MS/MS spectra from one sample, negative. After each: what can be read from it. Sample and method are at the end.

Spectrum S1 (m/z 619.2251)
75.009|4.00 = C2H3O3-;119.050|26.90 = C8H7O-;131.071|3.00;143.035|2.70;161.045|7.30 = C6H9O5-;163.040|100.00 = C9H7O3-;179.056|45.70 = C6H11O6-;293.124|9.60 = C12H21O8-;325.093|41.70 = C15H17O8-
Result: Best ion formula, uncertain: C27H39O16-. (p = 0.65). CE 27.5.

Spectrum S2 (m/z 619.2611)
59.014|100.00 = C2H3O2-;71.014|44.90 = C3H3O2-;73.029|31.49 = C3H5O2-;83.014|5.90 = C4H3O2-;85.029|8.80 = C4H5O2-;87.009|2.30;89.024|52.00 = C3H5O3-;95.014|2.10;96.960|7.20;101.024|38.70 = C4H5O3-;113.024|24.30 = C5H5O3-;119.035|21.30 = C4H7O4-;131.035|2.00;143.035|5.80 = C6H7O4-;149.046|6.90 = C5H9O5-;161.045|17.30 = C6H9O5-;179.056|27.20 = C6H11O6-;221.067|7.20 = C8H13O7-;245.094|5.00;575.272|9.20 = C27H43O13-
Result: The ion is C28H43O15-. (p = 0.99). CE 27.5.

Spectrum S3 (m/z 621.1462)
59.014|4.10 = C2H3O2-;227.035|11.40 = C13H7O4-;255.030|32.59;256.038|5.80;284.033|100.00 = C15H8O6-•;285.040|10.60 = C15H9O6-;561.291|2.10;621.147|58.50 = C28H29O16- precursor
Result: Likely formula C28H30O16 ([M-H]-, ion C28H29O16-). Class: Flavonoids. (p = 0.99). CE 27.5.

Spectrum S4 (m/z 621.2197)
137.024|3.90;151.004|3.50;152.048|4.10;166.027|42.21 = C8H6O4-•;181.051|90.48 = C9H9O4-;207.067|2.00;387.109|26.39 = C20H19O8-;402.131|10.10;417.156|100.00 = C22H25O8-
Result: Likely formula C30H38O14 ([M-H]-, ion C30H37O14-). Class: Lignan glycosides. (p = 0.98). CE 27.5.
Possible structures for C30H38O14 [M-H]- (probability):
0.26 COc1cc(C2OCC3C(c4cc(OC)c(OC5OC(COC(C)=O)C(O)C(O)C5O)c(OC)c4)OCC23)cc(OC)c1O
0.74 something else

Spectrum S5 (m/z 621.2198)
59.014|24.19 = C2H3O2-;88.988|8.80 = C2HO4-;136.017|18.30 = C7H4O3-•;151.040|82.18 = C8H7O3-;175.077|2.20;296.104|7.70;297.113|11.00 = C18H17O4-;342.111|15.20 = C19H18O6-•;357.135|100.00 = C20H21O6-
Result: Likely formula C29H36O12 ([M+HCOO]-, ion C30H37O14-). Class: Lignan glycosides. (p = 0.91). CE 27.5.

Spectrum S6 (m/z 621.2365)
78.045|3.20;101.980|3.20;109.929|3.40;205.801|4.40;308.261|3.30;445.206|7.80;457.203|5.50;458.210|20.80 = C27H28N3O4-;459.221|21.59 = C30H27N4O-;471.181|7.20 = C29H27O6-;473.198|21.90;474.206|20.70;485.198|7.60;486.207|36.40;488.185|26.81 = C27H26N3O6-;489.192|79.39;500.220|5.00 = C29H30N3O5-;501.230|51.81;503.208|7.70;516.178|23.80 = C28H26N3O7-;518.237|8.40;533.256|23.50 = C33H33N4O3-;545.221|51.71 = C33H29N4O4-;548.206|31.01 = C32H28N4O5-•;559.234|4.50 = C34H31N4O4-;562.354|4.20;577.246|6.50 = C34H33N4O5-;621.235|100.00 = C35H33N4O7- precursor
Result: Likely formula C35H34N4O7 ([M-H]-, ion C35H33N4O7-). Class: Tetrapyrroles and derivatives. (p = 0.93). CE 27.5.

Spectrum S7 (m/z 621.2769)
57.034|56.98 = C3H5O-;59.014|100.00 = C2H3O2-;71.014|26.81 = C3H3O2-;73.029|8.10 = C3H5O2-;85.029|12.50 = C4H5O2-;89.024|21.11 = C3H5O3-;99.045|60.50 = C5H7O2-;101.024|32.79 = C4H5O3-;101.046|2.10;113.024|17.80 = C5H5O3-;119.035|3.70;125.024|20.61 = C6H5O3-;143.035|2.40;161.046|4.00 = C6H9O5-;189.128|9.90 = C13H17O-;207.087|12.00 = C8H15O6-;207.139|15.00 = C13H19O2-;233.116|2.90;251.129|2.90;373.224|3.60;415.236|2.40;433.251|15.70;441.215|40.50 = C22H33O9-;475.256|11.70 = C23H39O10-;517.272|2.70;561.283|2.50;577.288|24.40 = C27H45O13-;621.276|95.21 = C28H45O15- precursor
Result: The ion is C28H45O15-. (p = 0.96). CE 27.5.

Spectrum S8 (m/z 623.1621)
59.014|7.20 = C2H3O2-;108.022|20.40 = C6H4O2-•;109.029|10.30 = C6H5O2-;149.024|5.20 = C8H5O3-;150.032|3.10;151.040|2.40;152.011|100.00 = C7H4O4-•;153.019|4.60 = C7H5O4-;163.039|3.50;164.048|12.60 = C9H8O3-•;165.055|2.30;179.071|2.20;191.035|3.30;194.022|2.30;209.045|4.70 = C10H9O5-;223.061|8.30 = C11H11O5-;241.072|4.40 = C11H13O6-;399.094|8.30 = C17H19O11-;417.104|19.20 = C17H21O12-;623.162|77.98 = C28H31O16- precursor
Result: Likely formula C28H32O16 ([M-H]-, ion C28H31O16-). (p = 0.96). CE 27.5.
Possible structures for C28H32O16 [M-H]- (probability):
0.14 COc1cc(C=CC(=O)OCC2(O)COC(OC3C(Oc4ccc(O)c(C(=O)O)c4)OCC(O)C3O)C2O)cc(OC)c1O (in silico)
0.86 something else

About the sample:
Source given for the study: Astragalus membranaceus
MS platform: Q Exactive
Dataset: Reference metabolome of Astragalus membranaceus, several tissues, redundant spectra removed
